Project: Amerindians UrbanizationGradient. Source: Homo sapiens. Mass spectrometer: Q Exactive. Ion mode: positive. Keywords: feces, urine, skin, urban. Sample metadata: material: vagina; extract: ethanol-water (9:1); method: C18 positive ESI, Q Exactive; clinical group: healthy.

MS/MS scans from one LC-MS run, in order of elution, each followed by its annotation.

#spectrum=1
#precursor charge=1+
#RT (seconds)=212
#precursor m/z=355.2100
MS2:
55.055: 234 <C4H7+>
67.055: 131 <C5H7+>
71.050: 153 <C4H7O+>
81.070: 221 <C6H9+>
83.049: 126 <C5H7O+>
83.086: 644 <C6H11+>
93.070: 243 <C7H9+>
95.049: 141 <C6H7O+>
95.086: 283 <C7H11+>
97.065: 155 <C6H9O+>
97.101: 385 <C7H13+>
99.044: 207 <C5H7O2+>
107.086: 291 <C8H11+>
109.065: 211 <C7H9O+>
109.101: 165 <C8H13+>
111.080: 548 <C7H11O+>
121.065: 131 <C8H9O+>
121.101: 198
123.081: 213
125.060: 137 <C7H9O2+>
125.096: 683
127.112: 255 <C8H15O+>
129.091: 228 <C7H13O2+>
133.101: 155
135.081: 135
139.075: 349 <C8H11O2+>
149.096: 193
153.091: 216 <C9H13O2+>
155.107: 204 <C9H15O2+>
157.086: 226 <C8H13O3+>
165.091: 142 <C10H13O2+>
167.071: 191 <C9H11O3+>
167.107: 192 <C10H15O2+>
175.097: 594 <C8H15O4+>
189.112: 271 <C9H17O4+>
355.212: 1000 <C19H31O6+ precursor>
//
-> Ion formula probably C19H31O6+. Estimated probability 0.88.

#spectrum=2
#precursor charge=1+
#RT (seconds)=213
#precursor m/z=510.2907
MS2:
67.055: 112 <C5H7+>
71.050: 100 <C4H7O+>
79.054: 85 <C6H7+>
81.070: 123 <C6H9+>
83.049: 76 <C5H7O+>
83.086: 123 <C6H11+>
93.070: 194 <C7H9+>
95.049: 97 <C6H7O+>
95.086: 98 <C7H11+>
97.101: 381 <C7H13+>
99.044: 108 <C5H7O2+>
107.086: 241 <C8H11+>
109.065: 103 <C7H9O+>
109.101: 86 <C8H13+>
121.101: 410
123.080: 112
125.096: 750
131.085: 121 <C10H11+>
135.080: 128
139.112: 174 <C9H15O+>
149.096: 265
153.091: 128 <C9H13O2+>
165.090: 77 <C10H13O2+>
167.107: 289 <C10H15O2+>
171.102: 139 <C9H15O3+>
177.092: 83 <C11H13O2+>
185.118: 211 <C10H17O3+>
189.112: 571 <C9H17O4+>
195.102: 90 <C11H15O3+>
213.112: 106 <C11H17O4+>
227.128: 1000 <C12H19O4+>
245.138: 759 <C12H21O5+>
305.159: 347 <C14H25O7+>
429.247: 79 <C22H37O8+ (CH7NO3 lost)>
457.245: 168 <C23H37O9+ (2 H2O + NH3 lost)>
475.254: 673 <C23H39O10+ (H2O + NH3 lost)>
//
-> Ion C23H44NO11+, likely [M+NH4]+ of C23H40O11; structure open. Estimated probability 1.00.

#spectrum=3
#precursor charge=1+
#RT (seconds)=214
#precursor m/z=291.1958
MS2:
69.034: 231 <C4H5O+>
71.049: 181 <C4H7O+>
81.070: 293 <C6H9+>
83.049: 222 <C5H7O+>
85.065: 177 <C5H9O+>
93.070: 285 <C7H9+>
95.086: 270 <C7H11+>
97.065: 149 <C6H9O+>
99.044: 562 <C5H7O2+>
99.081: 270 <C6H11O+>
105.070: 205 <C8H9+>
107.086: 367 <C8H11+>
109.065: 323 <C7H9O+>
109.101: 214 <C8H13+>
111.081: 147 <C7H11O+>
119.086: 281 <C9H11+>
121.101: 236
123.081: 369
125.096: 281
127.076: 186 <C7H11O2+>
131.086: 184 <C10H11+>
133.101: 200
135.081: 243
145.101: 292 <C11H13+>
147.080: 159 <C10H11O+>
147.117: 246 <C11H15+>
149.096: 332
151.112: 152 <C10H15O+>
157.101: 167 <C12H13+>
163.112: 517 <C11H15O+>
171.117: 245 <C13H15+>
187.112: 181 <C13H15O+>
205.122: 192 <C13H17O2+ (C5H10O lost)>
272.201: 311
273.184: 410 <C18H25O2+ (H2O lost)>
291.194: 1000 <C18H27O3+ precursor>
//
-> Ion formula C18H27O3+; adduct and structure open. Estimated probability 1.00.

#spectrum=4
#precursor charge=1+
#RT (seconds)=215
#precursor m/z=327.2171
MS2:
59.050: 240 <C3H7O+>
71.049: 261 <C4H7O+>
81.070: 293 <C6H9+>
83.049: 219 <C5H7O+>
93.070: 309 <C7H9+>
95.086: 394 <C7H11+>
97.065: 268 <C6H9O+>
99.044: 438 <C5H7O2+>
99.081: 264 <C6H11O+>
107.086: 381 <C8H11+>
109.065: 255 <C7H9O+>
109.101: 270 <C8H13+>
111.081: 221 <C7H11O+>
119.086: 234 <C9H11+>
121.101: 280
123.081: 316
125.060: 186 <C7H9O2+>
125.096: 301
127.075: 194 <C7H11O2+>
127.112: 357 <C8H15O+>
133.101: 195
135.081: 182
145.101: 180 <C11H13+>
149.096: 203
151.112: 225 <C10H15O+>
155.107: 386 <C9H15O2+>
163.112: 1000 <C11H15O+>
165.091: 176 <C10H13O2+>
183.102: 180 <C10H15O3+>
193.122: 246 <C12H17O2+>
205.122: 271
223.133: 230 <C13H19O3+>
249.185: 695 <C16H25O2+ (C2H6O3 lost)>
273.185: 227 <C18H25O2+ (3 H2O lost)>
291.195: 482 <C18H27O3+ (2 H2O lost)>
309.206: 203 <C18H29O4+ (H2O lost)>
//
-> Ion formula C18H31O5+; adduct and structure open. Estimated probability 0.98.

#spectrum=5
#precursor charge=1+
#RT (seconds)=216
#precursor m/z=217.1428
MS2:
55.055: 263 <C4H7+>
56.965: 65
57.034: 134 <C3H5O+>
57.070: 71 <C4H9+>
67.055: 151 <C5H7+>
69.070: 460 <C5H9+>
71.050: 232 <C4H7O+>
79.055: 231 <C6H7+>
81.070: 280 <C6H9+>
83.049: 81 <C5H7O+>
83.086: 213 <C6H11+>
93.070: 259 <C7H9+>
95.086: 247 <C7H11+>
97.065: 292 <C6H9O+>
97.101: 313 <C7H13+>
105.070: 75 <C8H9+>
107.086: 374 <C8H11+>
109.101: 100 <C8H13+>
111.081: 95 <C7H11O+>
111.116: 73 <C8H15+>
119.085: 66 <C9H11+ (C2H10O4 lost)>
121.101: 157
125.096: 204
133.101: 63
135.117: 1000 <C10H15+ (CH6O4 lost)>
145.101: 108 <C11H13+ (H8O4 lost)>
153.127: 584 <C10H17O+ (CH2O2 + H2O lost)>
157.101: 101
159.117: 163
163.112: 103 <C11H15O+ (3 H2O lost)>
171.116: 63
176.077: 66
181.122: 55 <C11H17O2+ (2 H2O lost)>
184.074: 69
185.083: 115
217.143: 814 <C11H21O4+ precursor>
//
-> Ion formula C11H21O4+; adduct and structure open. Estimated probability 1.00.

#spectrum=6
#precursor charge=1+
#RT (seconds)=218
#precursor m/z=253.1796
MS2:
69.070: 248 <C5H9+>
71.049: 382 <C4H7O+>
81.070: 641 <C6H9+>
85.065: 285 <C5H9O+>
93.070: 424 <C7H9+>
95.049: 193 <C6H7O+>
95.086: 444 <C7H11+>
97.065: 267 <C6H9O+>
99.044: 219 <C5H7O2+>
99.081: 177 <C6H11O+>
105.070: 301 <C8H9+>
107.086: 694 <C8H11+>
109.065: 335 <C7H9O+>
109.101: 416 <C8H13+>
111.081: 339 <C7H11O+>
119.086: 493 <C9H11+>
121.101: 309
123.081: 289
125.096: 1000
133.101: 439
135.117: 301 <C10H15+>
137.096: 195 <C9H13O+>
143.107: 788 <C8H15O2+>
145.101: 257
147.117: 772 <C11H15+>
149.096: 345
151.112: 318 <C10H15O+>
157.101: 192 <C12H13+ (C3H12O3 lost)>
159.117: 244 <C12H15+ (C3H10O3 lost)>
175.112: 227 <C12H15O+ (C3H10O2 lost)>
175.149: 213 <C13H19+ (C2H6O3 lost)>
189.164: 198 <C14H21+ (CH2O2 + H2O lost)>
217.159: 552 <C15H21O+ (2 H2O lost)>
235.133: 248
235.169: 726 <C15H23O2+ (H2O lost)>
253.180: 271 <C15H25O3+ precursor>
//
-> Ion C15H25O3+, likely [M+H]+ of C15H24O3; structure open. Estimated probability 0.75.

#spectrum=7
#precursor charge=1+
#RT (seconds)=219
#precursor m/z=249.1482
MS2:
71.049: 151 <C4H7O+>
81.070: 300 <C6H9+>
93.070: 303 <C7H9+>
95.049: 174 <C6H7O+>
95.086: 326 <C7H11+>
99.044: 168 <C5H7O2+>
105.070: 210 <C8H9+>
107.086: 290 <C8H11+>
109.065: 256 <C7H9O+>
109.101: 175 <C8H13+>
111.081: 297 <C7H11O+>
119.086: 317 <C9H11+>
121.065: 612 <C8H9O+>
121.101: 270
123.080: 174
125.096: 249
131.086: 217 <C10H11+>
133.101: 225
135.081: 176
145.101: 252 <C11H13+>
147.117: 215 <C11H15+>
149.096: 435
161.096: 323 <C11H13O+ (C4H8O2 lost)>
163.112: 280 <C11H15O+ (C4H6O2 lost)>
171.117: 303 <C13H15+ (C2H6O3 lost)>
173.096: 163 <C12H13O+ (C3H8O2 lost)>
189.091: 209 <C12H13O2+ (C3H8O lost)>
189.127: 510 <C13H17O+ (C2H4O2 lost)>
189.163: 155
191.107: 209 <C12H15O2+ (C3H6O lost)>
203.107: 159 <C13H15O2+ (C2H6O lost)>
203.143: 154 <C14H19O+ (CH2O2 lost)>
207.139: 302 <C13H19O2+ (C2H2O lost)>
213.128: 243 <C15H17O+ (2 H2O lost)>
231.137: 374 <C15H19O2+ (H2O lost)>
249.148: 1000 <C15H21O3+ precursor>
//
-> Ion formula C15H21O3+; adduct and structure open. Estimated probability 1.00.

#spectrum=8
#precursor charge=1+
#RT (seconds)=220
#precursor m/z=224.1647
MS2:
71.049: 78 <C4H7O+>
85.065: 50 <C5H9O+>
97.101: 97 <C7H13+>
107.086: 209 <C8H11+>
108.081: 50 <C7H10N+>
122.097: 41 <C8H12N+>
125.096: 459
134.097: 1000 <C9H12N+ (C4H10O2 lost)>
143.107: 742 <C8H15O2+ (C5H7N lost)>
146.097: 102 <C10H12N+ (C3H10O2 lost)>
188.143: 177 <C13H18N+ (2 H2O lost)>
206.154: 324 <C13H20NO+ (H2O lost)>
224.164: 68 <C13H22NO2+ precursor>
//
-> Ion formula C13H22NO2+; adduct and structure open. Estimated probability 1.00.

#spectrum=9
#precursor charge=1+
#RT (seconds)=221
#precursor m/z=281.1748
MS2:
69.070: 351 <C5H9+>
71.049: 502 <C4H7O+>
81.070: 875 <C6H9+>
91.054: 359 <C7H7+>
93.070: 634 <C7H9+>
95.049: 415 <C6H7O+>
95.086: 1000 <C7H11+>
97.065: 405 <C6H9O+>
99.044: 631 <C5H7O2+>
99.080: 479 <C6H11O+>
105.070: 363 <C8H9+>
107.086: 832 <C8H11+>
109.065: 657 <C7H9O+>
109.101: 645 <C8H13+>
111.081: 520 <C7H11O+>
119.086: 658 <C9H11+>
121.065: 348 <C8H9O+>
121.101: 601
123.080: 816
125.096: 667
127.112: 539 <C8H15O+>
133.102: 519
135.081: 652
135.117: 402 <C10H15+>
137.096: 609 <C9H13O+>
138.055: 352
145.101: 408 <C11H13+>
149.096: 466
153.092: 404 <C9H13O2+>
159.117: 382 <C12H15+>
165.092: 452 <C10H13O2+>
195.101: 404 <C11H15O3+ (C5H10O lost)>
245.154: 685 <C16H21O2+ (2 H2O lost)>
262.180: 433
263.163: 893
281.173: 814 <C16H25O4+ precursor>
//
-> Ion formula C16H25O4+; adduct and structure open. Estimated probability 1.00.

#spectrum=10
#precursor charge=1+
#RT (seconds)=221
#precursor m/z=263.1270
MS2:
71.049: 71 <C4H7O+>
81.070: 63 <C6H9+>
83.086: 51 <C6H11+>
91.054: 46 <C7H7+>
93.070: 62 <C7H9+>
95.049: 57 <C6H7O+>
95.086: 55 <C7H11+>
99.044: 348 <C5H7O2+>
105.070: 50 <C8H9+>
107.085: 61 <C8H11+>
109.065: 67 <C7H9O+>
119.086: 73 <C9H11+>
121.065: 72 <C8H9O+>
121.101: 48
123.081: 49
133.101: 46
135.081: 63
147.080: 148 <C10H11O+>
147.117: 44 <C11H15+>
148.088: 428 <C10H12O+•>
149.060: 1000 <C9H9O2+>
157.101: 75 <C12H13+>
159.080: 42 <C11H11O+>
159.117: 43 <C12H15+>
161.096: 120 <C11H13O+>
163.076: 53 <C10H11O2+>
175.112: 90 <C12H15O+ (C3H4O3 lost)>
185.096: 70 <C13H13O+ (C2H6O3 lost)>
199.112: 79 <C14H15O+ (CH2O2 + H2O lost)>
203.107: 249 <C13H15O2+ (C2H4O2 lost)>
217.123: 167 <C14H17O2+ (CH2O2 lost)>
221.117: 275 <C13H17O3+ (C2H2O lost)>
227.107: 88 <C15H15O2+ (2 H2O lost)>
245.117: 263 <C15H17O3+ (H2O lost)>
245.155: 48
263.127: 482 <C15H19O4+ precursor>
//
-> Ion formula C15H19O4+; adduct and structure open. Estimated probability 1.00.

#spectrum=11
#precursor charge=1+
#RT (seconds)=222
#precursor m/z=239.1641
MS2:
69.070: 341 <C5H9+>
71.050: 311 <C4H7O+>
81.070: 770 <C6H9+>
83.049: 397 <C5H7O+>
83.086: 355 <C6H11+>
93.070: 494 <C7H9+>
95.049: 615 <C6H7O+>
95.086: 700 <C7H11+>
97.065: 317 <C6H9O+>
99.044: 511 <C5H7O2+>
99.080: 470 <C6H11O+>
105.034: 410 <C7H5O+>
105.070: 390 <C8H9+>
107.086: 749 <C8H11+>
109.065: 506 <C7H9O+>
109.101: 509 <C8H13+>
111.080: 504 <C7H11O+>
119.086: 640 <C9H11+>
121.101: 318
123.080: 564
125.096: 761
127.075: 521 <C7H11O2+>
133.101: 600
135.081: 527
137.096: 323 <C9H13O+>
141.091: 585 <C8H13O2+ (C6H10O lost)>
147.117: 382 <C11H15+ (C3H8O3 lost)>
151.112: 389 <C10H15O+ (C4H8O2 lost)>
153.091: 849 <C9H13O2+ (C5H10O lost)>
163.076: 507
175.148: 352 <C13H19+ (CH2O2 + H2O lost)>
193.159: 669 <C13H21O+ (CH2O2 lost)>
195.138: 574 <C12H19O2+ (C2H4O lost)>
221.118: 400
221.154: 1000 <C14H21O2+ (H2O lost)>
239.163: 592 <C14H23O3+ precursor>
//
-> Ion C14H23O3+, likely [M+H]+ of C14H22O3; structure open. Estimated probability 0.85.

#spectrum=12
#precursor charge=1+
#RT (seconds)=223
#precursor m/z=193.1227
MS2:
55.055: 87 <C4H7+>
67.055: 74 <C5H7+>
71.050: 98 <C4H7O+>
81.070: 207 <C6H9+>
85.065: 79 <C5H9O+>
91.054: 139 <C7H7+>
93.070: 266 <C7H9+>
95.049: 74 <C6H7O+ (C6H10O lost)>
95.086: 166 <C7H11+ (C5H6O2 lost)>
99.044: 202 <C5H7O2+ (C7H10 lost)>
105.070: 453 <C8H9+ (C4H8O2 lost)>
107.086: 335 <C8H11+ (C4H6O2 lost)>
107.960: 87
109.065: 109 <C7H9O+ (C5H8O lost)>
109.101: 102 <C8H13+ (C4H4O2 lost)>
119.086: 396 <C9H11+ (C3H6O2 lost)>
121.101: 100
123.081: 76
131.086: 73 <C10H11+ (C2H6O2 lost)>
133.065: 191 <C9H9O+ (C3H8O lost)>
133.101: 1000
135.044: 107 <C8H7O2+ (C4H10 lost)>
135.081: 243
135.117: 605 <C10H15+ (C2H2O2 lost)>
137.096: 72 <C9H13O+ (C3H4O lost)>
147.081: 96 <C10H11O+ (C2H6O lost)>
147.117: 551 <C11H15+ (CH2O2 lost)>
149.097: 79
151.112: 108 <C10H15O+ (C2H2O lost)>
157.102: 98 <C12H13+ (2 H2O lost)>
161.060: 216
165.018: 74
165.128: 76 <C11H17O+ (CO lost)>
175.112: 272 <C12H15O+ (H2O lost)>
175.148: 437
193.122: 534 <C12H17O2+ precursor>
//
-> Ion formula C12H17O2+; adduct and structure open. Estimated probability 1.00.

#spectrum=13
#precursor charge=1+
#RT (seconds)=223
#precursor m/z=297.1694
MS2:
67.055: 406 <C5H7+>
69.070: 305 <C5H9+>
71.049: 303 <C4H7O+>
81.070: 921 <C6H9+>
83.086: 288 <C6H11+>
93.070: 529 <C7H9+>
95.086: 735 <C7H11+>
97.065: 315 <C6H9O+>
97.101: 332 <C7H13+>
99.044: 434 <C5H7O2+>
99.080: 303 <C6H11O+>
107.086: 685 <C8H11+>
109.065: 985 <C7H9O+>
109.101: 524 <C8H13+>
111.081: 531 <C7H11O+>
119.086: 427 <C9H11+>
121.101: 476
123.081: 404
125.060: 438 <C7H9O2+>
125.096: 1000
127.076: 647 <C7H11O2+>
133.101: 417
135.080: 326
135.117: 577 <C10H15+>
137.096: 297 <C9H13O+>
139.075: 341 <C8H11O2+>
149.096: 283
153.091: 523 <C9H13O2+>
163.112: 276 <C11H15O+>
167.107: 277 <C10H15O2+>
189.112: 416 <C9H17O4+>
209.117: 379 <C12H17O3+ (C4H8O2 lost)>
261.149: 425 <C16H21O3+ (2 H2O lost)>
261.185: 573
279.159: 368 <C16H23O4+ (H2O lost)>
279.195: 376
//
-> Ion formula C16H25O5+; adduct and structure open. Estimated probability 0.97.

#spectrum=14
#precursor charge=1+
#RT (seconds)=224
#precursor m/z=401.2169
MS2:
55.055: 273 <C4H7+>
67.055: 88 <C5H7+>
69.034: 62 <C4H5O+>
69.070: 134 <C5H9+>
79.054: 61 <C6H7+>
81.070: 57 <C6H9+>
83.086: 1000 <C6H11+>
93.070: 59 <C7H9+>
95.086: 41 <C7H11+>
97.101: 584 <C7H13+>
107.086: 146 <C8H11+>
111.081: 446 <C7H11O+>
125.096: 670
129.091: 94 <C7H13O2+>
135.080: 69
139.075: 78 <C8H11O2+>
153.091: 52 <C9H13O2+>
157.086: 198 <C8H13O3+>
171.102: 77 <C9H15O3+>
175.097: 470 <C8H15O4+>
189.112: 430 <C9H17O4+>
213.112: 249 <C11H17O4+>
227.128: 278 <C12H19O4+>
383.207: 77 <C20H31O7+ (H2O lost)>
401.218: 387 <C20H33O8+ precursor>
//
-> Ion formula probably C20H33O8+. Estimated probability 0.70.

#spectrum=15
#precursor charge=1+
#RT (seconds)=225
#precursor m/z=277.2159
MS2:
55.055: 141 <C4H7+>
67.055: 291 <C5H7+>
69.070: 192 <C5H9+>
71.086: 236 <C5H11+>
79.054: 238 <C6H7+>
81.070: 436 <C6H9+>
83.086: 169 <C6H11+>
85.065: 129 <C5H9O+>
91.054: 145 <C7H7+>
93.070: 579 <C7H9+>
95.086: 389 <C7H11+>
97.065: 146 <C6H9O+>
99.044: 124 <C5H7O2+>
99.080: 231 <C6H11O+>
105.070: 224 <C8H9+>
107.086: 431 <C8H11+>
109.065: 176 <C7H9O+>
109.101: 268 <C8H13+>
111.080: 151 <C7H11O+>
119.086: 259 <C9H11+>
121.101: 360
123.081: 126
125.096: 122
133.101: 273
135.117: 323 <C10H15+>
145.101: 201 <C11H13+>
147.117: 233 <C11H15+>
149.096: 144
149.133: 253 <C11H17+>
151.112: 212 <C10H15O+>
159.117: 134 <C12H15+>
161.132: 192 <C12H17+>
163.112: 199 <C11H15O+>
259.170: 139
259.206: 163 <C18H27O+ (H2O lost)>
277.216: 1000 <C18H29O2+ precursor>
//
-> Ion formula C18H29O2+; adduct and structure open. Estimated probability 1.00.

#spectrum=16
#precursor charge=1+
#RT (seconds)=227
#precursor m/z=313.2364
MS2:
55.055: 318 <C4H7+>
67.055: 666 <C5H7+>
69.070: 434 <C5H9+>
71.086: 296 <C5H11+>
79.054: 323 <C6H7+>
81.070: 941 <C6H9+>
83.086: 479 <C6H11+>
93.070: 665 <C7H9+>
95.086: 809 <C7H11+>
97.101: 369 <C7H13+>
99.044: 229 <C5H7O2+>
99.080: 319 <C6H11O+>
105.070: 267 <C8H9+>
107.086: 783 <C8H11+>
109.065: 268 <C7H9O+>
109.101: 765 <C8H13+>
111.080: 441 <C7H11O+>
119.086: 396 <C9H11+>
121.101: 601
123.081: 375
123.117: 273 <C9H15+>
125.096: 646
133.101: 344
135.117: 469 <C10H15+>
137.096: 301 <C9H13O+>
139.112: 411 <C9H15O+>
140.107: 238
147.117: 442 <C11H15+>
149.096: 232
149.132: 292 <C11H17+>
151.112: 333 <C10H15O+>
161.133: 245 <C12H17+>
165.128: 269 <C11H17O+>
173.117: 287 <C9H17O3+>
277.215: 1000 <C18H29O2+ (2 H2O lost)>
295.225: 466 <C18H31O3+ (H2O lost)>
//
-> Ion formula C18H33O4+; adduct and structure open. Estimated probability 1.00.

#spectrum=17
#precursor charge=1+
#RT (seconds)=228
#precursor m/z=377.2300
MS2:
59.050: 520 <C3H7O+>
71.050: 447 <C4H7O+>
81.070: 555 <C6H9+>
85.065: 372 <C5H9O+>
93.070: 603 <C7H9+>
95.049: 337 <C6H7O+>
95.086: 845 <C7H11+>
99.044: 891 <C5H7O2+>
99.081: 426 <C6H11O+>
107.086: 736 <C8H11+>
109.065: 571 <C7H9O+>
109.101: 604 <C8H13+>
111.080: 401 <C7H11O+>
119.086: 485 <C9H11+>
121.101: 550
123.081: 656
125.060: 388 <C7H9O2+>
125.096: 835
127.075: 430 <C7H11O2+>
127.112: 597 <C8H15O+>
133.101: 561
135.080: 506
135.117: 328 <C10H15+>
137.096: 329 <C9H13O+>
145.101: 401 <C11H13+>
147.117: 349 <C11H15+>
149.096: 799
151.112: 338 <C10H15O+>
153.091: 562 <C9H13O2+>
155.107: 467 <C9H15O2+>
159.117: 380 <C12H15+>
163.112: 504 <C11H15O+>
165.091: 331 <C10H13O2+>
209.117: 354 <C12H17O3+>
249.148: 324 <C15H21O3+>
377.231: 1000 <C22H33O5+ precursor>
//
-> Ion formula C22H33O5+; adduct and structure open. Estimated probability 0.93.

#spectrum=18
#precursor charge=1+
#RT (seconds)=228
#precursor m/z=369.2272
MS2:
55.055: 174 <C4H7+>
67.055: 182 <C5H7+>
69.070: 68 <C5H9+>
79.054: 135 <C6H7+>
81.070: 153 <C6H9+>
83.049: 68 <C5H7O+>
83.086: 199 <C6H11+>
93.070: 138 <C7H9+>
95.086: 117 <C7H11+>
97.101: 628 <C7H13+>
99.044: 71 <C5H7O2+>
101.060: 99 <C5H9O2+>
107.086: 289 <C8H11+>
109.065: 68 <C7H9O+>
109.101: 117 <C8H13+>
111.081: 71 <C7H11O+>
119.086: 58 <C9H11+>
121.101: 68
123.080: 82
125.096: 988
127.075: 63 <C7H11O2+>
133.101: 63
135.081: 135
135.117: 60 <C10H15+>
143.107: 127 <C8H15O2+>
149.096: 59
151.112: 59 <C10H15O+>
153.091: 324 <C9H13O2+>
163.112: 89 <C11H15O+>
171.102: 156 <C9H15O3+>
189.112: 775 <C9H17O4+>
209.117: 124 <C12H17O3+>
227.128: 139 <C12H19O4+>
277.180: 72 <C17H25O3+ (C3H8O3 lost)>
277.216: 68 <C18H29O2+ (C2H4O4 lost)>
369.228: 1000 <C20H33O6+ precursor>
//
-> Ion formula C20H33O6+; adduct and structure open. Estimated probability 1.00.
